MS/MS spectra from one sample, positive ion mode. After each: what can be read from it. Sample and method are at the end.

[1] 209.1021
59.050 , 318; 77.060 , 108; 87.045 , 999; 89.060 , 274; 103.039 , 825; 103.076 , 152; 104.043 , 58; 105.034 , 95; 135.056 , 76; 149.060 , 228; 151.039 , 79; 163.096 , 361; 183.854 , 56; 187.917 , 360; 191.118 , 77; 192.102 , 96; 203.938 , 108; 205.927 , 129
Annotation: The ion is C8H17O6+. RT = 36 s.
Peak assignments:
- m/z 163.096 C7H15O4+ (CH2O2 lost)
- m/z 105.034 C7H5O+
- m/z 103.076 C5H11O2+
- m/z 103.039 C4H7O3+
- m/z 89.060 C4H9O2+
- m/z 87.045 C4H7O2+
- m/z 77.060 C3H9O2+
- m/z 59.050 C3H7O+

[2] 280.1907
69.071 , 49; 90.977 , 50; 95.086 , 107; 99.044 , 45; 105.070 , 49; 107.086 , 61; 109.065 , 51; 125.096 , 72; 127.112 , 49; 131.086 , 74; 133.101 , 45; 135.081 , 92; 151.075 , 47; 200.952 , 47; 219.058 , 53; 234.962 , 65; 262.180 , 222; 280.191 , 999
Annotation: The ion is C16H26NO3+. RT = 187 s.
Peak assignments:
- m/z 280.191 precursor
- m/z 262.180 C16H24NO2+ (H2O lost)
- m/z 151.075 C9H11O2+
- m/z 135.081 C9H11O+
- m/z 133.101 C10H13+
- m/z 131.086 C10H11+
- m/z 127.112 C8H15O+
- m/z 125.096 C8H13O+
- m/z 109.065 C7H9O+
- m/z 107.086 C8H11+
- m/z 105.070 C8H9+
- m/z 99.044 C5H7O2+
- m/z 95.086 C7H11+
- m/z 69.071 C5H9+

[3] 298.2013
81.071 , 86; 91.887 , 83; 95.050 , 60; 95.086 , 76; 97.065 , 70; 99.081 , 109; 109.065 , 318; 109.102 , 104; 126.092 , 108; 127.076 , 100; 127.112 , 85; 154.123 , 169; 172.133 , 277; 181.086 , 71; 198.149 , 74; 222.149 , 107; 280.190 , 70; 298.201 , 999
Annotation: The ion is C16H28NO4+. RT = 214 s.
Peak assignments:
- m/z 298.201 precursor
- m/z 222.149 C13H20NO2+ (C3H8O2 lost)
- m/z 198.149 C11H20NO2+
- m/z 181.086 C10H13O3+
- m/z 172.133 C9H18NO2+
- m/z 154.123 C9H16NO+
- m/z 127.112 C8H15O+
- m/z 127.076 C7H11O2+
- m/z 126.092 C7H12NO+
- m/z 109.102 C8H13+
- m/z 109.065 C7H9O+
- m/z 99.081 C6H11O+
- m/z 97.065 C6H9O+
- m/z 95.086 C7H11+
- m/z 95.050 C6H7O+
- m/z 81.071 C6H9+

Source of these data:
Organism or sample type: Homo sapiens
Acquired on: Q Exactive
Study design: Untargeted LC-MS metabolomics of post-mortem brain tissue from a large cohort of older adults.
This injection: material: brain tissue
Dataset: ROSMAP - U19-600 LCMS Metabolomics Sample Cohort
